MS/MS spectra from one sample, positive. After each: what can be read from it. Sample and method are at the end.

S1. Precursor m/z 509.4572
strong (>30%): 237.2213 [C16H29O+] 255.2318 [C16H31O2+] 256.2635
medium (5-30%): 69.0695 [C5H9+] 81.0698 [C6H9+] 83.0854 [C6H11+] 93.0702 [C7H9+] 95.0853 [C7H11+] 97.0644 [C6H9O+] 97.1010 [C7H13+] 107.0853 [C8H11+] 109.1011 [C8H13+] 111.0806 [C7H11O+] 111.1166 [C8H15+] 121.1014 [C9H13+] 123.1167 [C9H15+] 125.0956 [C8H13O+] 135.1171 [C10H15+] 139.1127 149.1324 [C11H17+] 153.1270 [C10H17O+] 163.1480 [C12H19+] 167.1435 [C11H19O+] 219.2111 [C16H27+] 238.2245 256.2351 473.4361 [C32H57O2+ (2 H2O lost)] 491.4436 [C32H59O3+ (H2O lost)]
Which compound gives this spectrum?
Composition C32H61O4+; not identified further. Estimated probability 1.00. RT 15.5 min.

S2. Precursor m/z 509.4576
strong (>30%): 237.2210 [C16H29O+] 255.2314 [C16H31O2+] 256.2635
medium (5-30%): 69.0696 [C5H9+] 81.0697 [C6H9+] 83.0852 [C6H11+] 93.0695 [C7H9+] 95.0855 [C7H11+] 97.0647 [C6H9O+] 97.1011 [C7H13+] 107.0856 [C8H11+] 109.1012 [C8H13+] 111.0809 [C7H11O+] 111.1163 [C8H15+] 121.1012 [C9H13+] 123.1169 [C9H15+] 125.0963 [C8H13O+] 135.1171 [C10H15+] 137.1320 [C10H17+] 139.1118 [C9H15O+] 149.1322 [C11H17+] 153.1285 163.1485 [C12H19+] 219.2110 [C16H27+] 238.2253 256.2351 473.4348 [C32H57O2+ (2 H2O lost)] 491.4457 [C32H59O3+ (H2O lost)]
What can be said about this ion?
Composition C32H61O4+; not identified further. Estimated probability 1.00. RT 15.5 min.

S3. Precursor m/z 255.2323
strong (>30%): 69.0696 [C5H9+] 81.0696 [C6H9+] 83.0855 [C6H11+] 93.0698 [C7H9+] 95.0855 [C7H11+] 97.0648 [C6H9O+] 97.1011 [C7H13+] 107.0855 [C8H11+] 121.1011 [C9H13+] 125.0956 [C8H13O+] 135.1167 [C10H15+] 139.1116 [C9H15O+] 149.1324 163.1478 219.2105 [C16H27+ (2 H2O lost)] 237.2212 [C16H29O+ (H2O lost)]
medium (5-30%): 79.0540 [C6H7+] 85.1010 [C6H13+] 88.0755 102.0914 109.1009 [C8H13+] 111.0807 [C7H11O+] 111.1166 [C8H15+] 123.1168 [C9H15+] 153.1275 [C10H17O+] 167.1431 [C11H19O+ (C5H12O lost)] 181.1586 [C12H21O+ (C4H10O lost)] 220.2138
Which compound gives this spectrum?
C16H31O2+; most likely C16H30O2 as [M+H]+. No structure assigned. Estimated probability 0.80. RT 15.6 min.
Candidates for C16H30O2 [M+H]+, with the chance of each: 8% 5-hexadecanolide, CCCCCCCCCCCC1CCCC(=O)O1; 4% 5-Dodecyldihydro-2(3H)-furanone, CCCCCCCCCCCCC1CCC(=O)O1; 3% 6-isopentyl-9-methyl-5-decenoic acid, CC(C)CCC(=CCCCC(=O)O)CCC(C)C; 85% not listed

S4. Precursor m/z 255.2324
strong (>30%): 69.0698 [C5H9+] 81.0699 [C6H9+] 83.0854 [C6H11+] 93.0698 [C7H9+] 95.0854 [C7H11+] 97.0648 [C6H9O+] 97.1012 [C7H13+] 107.0854 [C8H11+] 109.1010 [C8H13+] 121.1011 [C9H13+] 135.1167 [C10H15+] 139.1120 [C9H15O+] 149.1326 153.1276 [C10H17O+] 163.1485 219.2108 [C16H27+ (2 H2O lost)] 237.2215 [C16H29O+ (H2O lost)]
medium (5-30%): 67.0544 [C5H7+] 79.0541 [C6H7+] 85.1009 [C6H13+] 88.0757 111.0806 [C7H11O+] 111.1165 [C8H15+] 123.1169 [C9H15+] 125.0960 [C8H13O+] 167.1428 [C11H19O+ (C5H12O lost)] 181.1585 [C12H21O+ (C4H10O lost)] 220.2142
What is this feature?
C16H31O2+; most likely C16H30O2 as [M+H]+. No structure assigned. Estimated probability 0.80. RT 15.7 min.
Candidates for C16H30O2 [M+H]+, with the chance of each: 8% 5-hexadecanolide, CCCCCCCCCCCC1CCCC(=O)O1; 4% 5-Dodecyldihydro-2(3H)-furanone, CCCCCCCCCCCCC1CCC(=O)O1; 3% 6-isopentyl-9-methyl-5-decenoic acid, CC(C)CCC(=CCCCC(=O)O)CCC(C)C; 85% not listed

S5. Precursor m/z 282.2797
strong (>30%): 282.2793 [C18H36NO+ (precursor)]
medium (5-30%): 69.0694 81.0696 [C6H9+] 83.0855 [C6H11+] 93.0699 [C7H9+] 95.0856 [C7H11+] 97.0646 [C6H9O+] 97.1010 [C7H13+] 100.0753 [C5H10NO+] 107.0853 [C8H11+] 109.1006 [C8H13+] 111.0807 [C7H11O+] 111.1168 [C8H15+] 114.0912 [C6H12NO+] 121.1015 [C9H13+] 125.0962 [C8H13O+] 135.1166 [C10H15+] 149.1326 [C11H17+] 247.2420 [C18H31+ (H2O + NH3 lost)] 252.1257 265.2533 [C18H33O+ (NH3 lost)]
weak (<5%): 79.0540 86.0601 [C4H8NO+] 123.1169 [C9H15+] 128.1067 [C7H14NO+] 142.1223 [C8H16NO+] 222.1155 266.2554
Which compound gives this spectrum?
Lipid FA 18:1 amide (C18H35NO, [M+H]+), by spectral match. RT 15.7 min.

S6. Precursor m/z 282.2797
strong (>30%): 282.2793 [C18H36NO+ (precursor)]
medium (5-30%): 69.0699 [C5H9+] 81.0699 [C6H9+] 83.0854 [C6H11+] 93.0695 [C7H9+] 95.0856 [C7H11+] 97.0648 [C6H9O+] 97.1013 [C7H13+] 100.0757 [C5H10NO+] 107.0858 [C8H11+] 109.1012 [C8H13+] 111.0806 [C7H11O+] 111.1167 [C8H15+] 114.0915 [C6H12NO+] 121.1014 [C9H13+] 135.1167 [C10H15+] 149.1329 [C11H17+] 247.2420 [C18H31+ (H2O + NH3 lost)] 265.2528 [C18H33O+ (NH3 lost)]
weak (<5%): 79.0543 [C6H7+] 86.0601 [C4H8NO+] 125.0963 [C8H13O+] 128.1071 [C7H14NO+] 142.1224 [C8H16NO+] 156.1382 [C9H18NO+] 170.1543 [C10H20NO+] 184.1698 [C11H22NO+ (C7H14 lost)] 266.2566
Identity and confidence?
Composition C18H36NO+; not identified further. Likely class: Fatty Acyls. Estimated probability 1.00. RT 15.8 min.

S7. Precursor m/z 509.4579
strong (>30%): 219.2109 [C16H27+] 237.2216 [C16H29O+] 255.2324 [C16H31O2+]
medium (5-30%): 69.0692 [C5H9+] 81.0696 [C6H9+] 83.0856 [C6H11+] 93.0697 [C7H9+] 95.0857 [C7H11+] 97.0642 [C6H9O+] 97.1009 [C7H13+] 107.0860 [C8H11+] 109.1010 [C8H13+] 111.0804 [C7H11O+] 111.1169 [C8H15+] 121.1012 [C9H13+] 123.1176 [C9H15+] 135.1173 [C10H15+] 137.1322 [C10H17+] 139.1114 [C9H15O+] 143.1064 [C8H15O2+] 149.1325 [C11H17+] 153.1268 [C10H17O+] 163.1480 [C12H19+] 199.1687 [C12H23O2+] 238.2248 256.2361 473.4362 [C32H57O2+ (2 H2O lost)] 491.4431 [C32H59O3+ (H2O lost)]
Best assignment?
Composition C32H61O4+; not identified further. Estimated probability 1.00. RT 15.8 min.

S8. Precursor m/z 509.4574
strong (>30%): 237.2216 [C16H29O+] 255.2322 [C16H31O2+]
medium (5-30%): 69.0699 [C5H9+] 81.0699 [C6H9+] 83.0855 [C6H11+] 85.1010 [C6H13+] 95.0858 [C7H11+] 97.1012 [C7H13+] 107.0856 [C8H11+] 109.1010 [C8H13+] 121.1010 [C9H13+] 123.1167 [C9H15+] 135.1169 [C10H15+] 137.1327 [C10H17+] 139.1112 [C9H15O+] 149.1322 [C11H17+] 163.1484 [C12H19+] 185.1543 [C11H21O2+] 219.2106 [C16H27+] 238.2249 256.2350 473.4360 [C32H57O2+ (2 H2O lost)] 491.4454 [C32H59O3+ (H2O lost)]
weak (<5%): 111.1164 [C8H15+] 125.0965 [C8H13O+] 153.1273 [C10H17O+] 171.1384 [C10H19O2+] 220.2153
Best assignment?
Composition C32H61O4+; not identified further. Estimated probability 1.00. RT 15.8 min.

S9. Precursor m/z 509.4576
strong (>30%): 219.2109 [C16H27+] 237.2212 [C16H29O+] 255.2318 [C16H31O2+]
medium (5-30%): 69.0699 [C5H9+] 81.0698 [C6H9+] 83.0857 [C6H11+] 93.0700 [C7H9+] 95.0855 [C7H11+] 97.0648 [C6H9O+] 97.1009 [C7H13+] 107.0857 [C8H11+] 109.1009 [C8H13+] 111.0807 [C7H11O+] 111.1165 [C8H15+] 121.1012 [C9H13+] 123.1167 [C9H15+] 125.0957 [C8H13O+] 135.1171 [C10H15+] 137.1325 [C10H17+] 139.1116 [C9H15O+] 149.1324 [C11H17+] 153.1285 163.1486 [C12H19+] 167.1434 [C11H19O+] 238.2244 256.2355 473.4339 [C32H57O2+ (2 H2O lost)]
weak (<5%): 171.1380 [C10H19O2+]
Which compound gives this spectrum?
Composition C32H61O4+; not identified further. Estimated probability 0.99. RT 15.8 min.

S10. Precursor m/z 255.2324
strong (>30%): 69.0697 [C5H9+] 79.0536 [C6H7+] 81.0695 [C6H9+] 83.0854 [C6H11+] 93.0694 [C7H9+] 95.0855 [C7H11+] 97.0647 [C6H9O+] 97.1012 [C7H13+] 107.0853 [C8H11+] 109.1015 [C8H13+] 111.0800 [C7H11O+] 121.1014 [C9H13+] 125.0956 [C8H13O+] 135.1169 [C10H15+] 139.1116 [C9H15O+] 149.1329 153.1275 [C10H17O+] 163.1484 219.2109 [C16H27+ (2 H2O lost)] 237.2209 [C16H29O+ (H2O lost)]
medium (5-30%): 71.0850 [C5H11+] 85.1009 [C6H13+] 115.0754 [C6H11O2+] 123.1170 [C9H15+] 137.1332 [C10H17+] 167.1429 [C11H19O+ (C5H12O lost)] 181.1588 [C12H21O+ (C4H10O lost)] 220.2154
Best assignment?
Composition C16H31O2+; not identified further. Estimated probability 1.00. RT 15.8 min.

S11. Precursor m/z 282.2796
strong (>30%): 282.2791 [C18H36NO+ (precursor)]
medium (5-30%): 69.0695 [C5H9+] 79.0542 [C6H7+] 81.0698 [C6H9+] 83.0855 [C6H11+] 86.0605 [C4H8NO+] 93.0698 [C7H9+] 95.0853 [C7H11+] 97.0648 97.1010 [C7H13+] 100.0762 [C5H10NO+] 107.0854 [C8H11+] 109.1008 [C8H13+] 111.1166 [C8H15+] 114.0910 [C6H12NO+] 121.1007 [C9H13+] 125.0957 [C8H13O+] 135.1171 [C10H15+] 149.1322 [C11H17+] 247.2425 [C18H31+ (H2O + NH3 lost)] 265.2530 [C18H33O+ (NH3 lost)]
weak (<5%): 71.0850 [C5H11+] 111.0797 123.1171 [C9H15+] 128.1064 [C7H14NO+] 142.1221 [C8H16NO+] 228.2332 266.2558
Identity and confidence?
FA 18:1 amide, C18H35NO, [M+H]+ (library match). RT 16.0 min.

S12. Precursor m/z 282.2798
strong (>30%): 282.2795 [C18H36NO+ (precursor)]
medium (5-30%): 69.0696 [C5H9+] 81.0699 [C6H9+] 83.0851 [C6H11+] 86.0600 [C4H8NO+] 93.0698 [C7H9+] 95.0854 [C7H11+] 97.0644 [C6H9O+] 97.1012 [C7H13+] 100.0754 [C5H10NO+] 107.0852 [C8H11+] 109.1010 [C8H13+] 111.0800 [C7H11O+] 111.1170 [C8H15+] 114.0912 [C6H12NO+] 121.1014 [C9H13+] 128.1060 [C7H14NO+] 135.1174 [C10H15+] 149.1328 [C11H17+] 247.2421 [C18H31+ (H2O + NH3 lost)] 265.2531 [C18H33O+ (NH3 lost)]
weak (<5%): 71.0855 [C5H11+] 79.0534 [C6H7+] 125.0955 [C8H13O+] 125.1328 142.1226 [C8H16NO+] 156.1378 163.1483
Best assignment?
C18H35NO, seen as [M+H]+: FA 18:1 amide. The chain is known only by its carbons and double bonds. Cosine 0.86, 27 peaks. RT 16.0 min.

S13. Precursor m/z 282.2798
strong (>30%): 282.2791 [C18H36NO+ (precursor)]
medium (5-30%): 69.0694 81.0701 [C6H9+] 83.0856 [C6H11+] 86.0597 [C4H8NO+] 93.0697 [C7H9+] 95.0856 [C7H11+] 97.0643 [C6H9O+] 97.1010 [C7H13+] 100.0756 [C5H10NO+] 107.0855 [C8H11+] 109.1009 [C8H13+] 111.0801 [C7H11O+] 111.1174 [C8H15+] 114.0919 [C6H12NO+] 121.1016 [C9H13+] 128.1073 [C7H14NO+] 135.1166 [C10H15+] 247.2417 [C18H31+ (H2O + NH3 lost)] 265.2527 [C18H33O+ (NH3 lost)]
weak (<5%): 79.0536 85.1006 [C6H13+] 123.1170 [C9H15+] 125.0957 [C8H13O+] 142.1229 [C8H16NO+] 149.1335 156.1373 [C9H18NO+] 266.2566
Best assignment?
[M+H]+ of FA 18:1 amide, C18H35NO; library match, given at the level the spectrum supports. RT 16.0 min.

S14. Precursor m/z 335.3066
strong (>30%): 335.3055 [C21H39N2O+ (precursor)]
medium (5-30%): 69.0697 [C5H9+] 74.0603 [C3H8NO+] 83.0849 [C6H11+] 93.0702 [C7H9+] 95.0857 [C7H11+] 97.0394 [C4H5N2O+] 97.1020 [C7H13+] 135.1162 [C10H15+] 153.1022 [C8H13N2O+] 167.1176 [C9H15N2O+] 181.1340 [C10H17N2O+] 195.1491 [C11H19N2O+]
weak (<5%): 81.0694 [C6H9+]
Which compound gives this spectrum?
Best ion formula, uncertain: C21H39N2O+. Estimated probability 0.67. RT 16.1 min.
Candidates for C21H38N2O [M+H]+, with the chance of each: 43% 2-cyano-N-octadec-9-enylacetamide, CCCCCCCCC=CCCCCCCCCNC(=O)CC#N; 11% N-(2-cyanoethyl)octadec-9-enamide, CCCCCCCCC=CCCCCCCCC(=O)NCCC#N; 46% not listed

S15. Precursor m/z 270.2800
strong (>30%): 270.2787 [C17H36NO+ (precursor)]
medium (5-30%): 88.0757 [C4H10NO+] 102.0911 [C5H12NO+]
weak (<5%): 74.0597 [C3H8NO+] 81.0703 [C6H9+] 83.0848 [C6H11+] 93.0695 [C7H9+] 95.0852 [C7H11+] 97.1015 [C7H13+] 107.0854 [C8H11+] 116.1078 [C6H14NO+] 121.1017 [C9H13+] 135.1156
What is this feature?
C17H36NO+; most likely C17H35NO as [M+H]+. No structure assigned. Estimated probability 0.94. RT 16.2 min.
Candidates for C17H35NO [M+H]+, with the chance of each: 48% Heptadecanamide, CCCCCCCCCCCCCCCCC(N)=O; 52% not listed

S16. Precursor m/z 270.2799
strong (>30%): 270.2787 [C17H36NO+ (precursor)]
medium (5-30%): 88.0756 [C4H10NO+] 102.0914 [C5H12NO+]
weak (<5%): 69.0694 [C5H9+] 74.0602 [C3H8NO+] 81.0695 [C6H9+] 83.0855 [C6H11+] 93.0699 [C7H9+] 95.0855 [C7H11+] 97.1014 [C7H13+] 107.0853 [C8H11+] 111.0796 [C7H11O+] 116.1069 [C6H14NO+] 121.1014 [C9H13+] 135.1164 [C10H15+] 149.1325 233.2246 251.2372
Identity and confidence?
C17H36NO+; most likely C17H35NO as [M+H]+. No structure assigned. Estimated probability 0.94. RT 16.2 min.
Candidates for C17H35NO [M+H]+, with the chance of each: 48% Heptadecanamide, CCCCCCCCCCCCCCCCC(N)=O; 52% not listed

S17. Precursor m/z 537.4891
strong (>30%): 251.2372 [C17H31O+] 269.2478 [C17H33O2+]
medium (5-30%): 69.0698 [C5H9+] 81.0695 [C6H9+] 83.0854 [C6H11+] 85.1012 [C6H13+] 95.0856 [C7H11+] 97.0649 [C6H9O+] 97.1013 [C7H13+] 107.0856 [C8H11+] 109.1010 [C8H13+] 111.0805 [C7H11O+] 111.1171 [C8H15+] 121.1012 [C9H13+] 123.1176 [C9H15+] 125.0964 [C8H13O+] 135.1170 [C10H15+] 137.1321 [C10H17+] 139.1118 [C9H15O+] 149.1329 [C11H17+] 153.1275 [C10H17O+] 167.1441 233.2272 [C17H29+] 252.2406 270.2520 270.2788 501.4663 [C34H61O2+ (2 H2O lost)] 519.4769 [C34H63O3+ (H2O lost)]
Best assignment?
Composition C34H65O4+; not identified further. Likely class: Fatty Acyls. Estimated probability 1.00. RT 16.4 min.

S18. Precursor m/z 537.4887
strong (>30%): 251.2370 [C17H31O+] 269.2477 [C17H33O2+]
medium (5-30%): 69.0695 [C5H9+] 81.0697 [C6H9+] 83.0853 [C6H11+] 93.0699 [C7H9+] 95.0854 [C7H11+] 97.0648 [C6H9O+] 97.1009 [C7H13+] 107.0856 [C8H11+] 109.1017 [C8H13+] 111.1168 [C8H15+] 121.1011 [C9H13+] 123.1166 [C9H15+] 135.1167 [C10H15+] 139.1121 [C9H15O+] 149.1321 [C11H17+] 153.1273 [C10H17O+] 163.1479 [C12H19+] 177.1643 [C13H21+] 185.1532 [C11H21O2+] 199.1687 [C12H23O2+] 233.2266 [C17H29+] 252.2404 270.2505 270.2794 501.4659 [C34H61O2+ (2 H2O lost)] 519.4766 [C34H63O3+ (H2O lost)]
What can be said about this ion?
Composition C34H65O4+; not identified further. Estimated probability 1.00. RT 16.4 min.

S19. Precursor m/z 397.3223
strong (>30%): 144.0809 [C10H10N+]
medium (5-30%): 145.0842 161.1071 [C10H13N2+] 397.3221 [C26H41N2O+ (precursor)]
Which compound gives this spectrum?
C26H41N2O+; most likely C26H40N2O as [M+H]+. No structure assigned. Estimated probability 0.93. RT 16.4 min.

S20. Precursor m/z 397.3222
strong (>30%): 144.0807 [C10H10N+]
medium (5-30%): 145.0838 161.1075 [C10H13N2+] 397.3208 [C26H41N2O+ (precursor)]
Annotation?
C26H41N2O+; most likely C26H40N2O as [M+H]+. No structure assigned. Likely class: Indoles and derivatives. Estimated probability 0.93. RT 16.4 min.

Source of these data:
Species: Vibrio coralliilyticus
Instrument: impact II
This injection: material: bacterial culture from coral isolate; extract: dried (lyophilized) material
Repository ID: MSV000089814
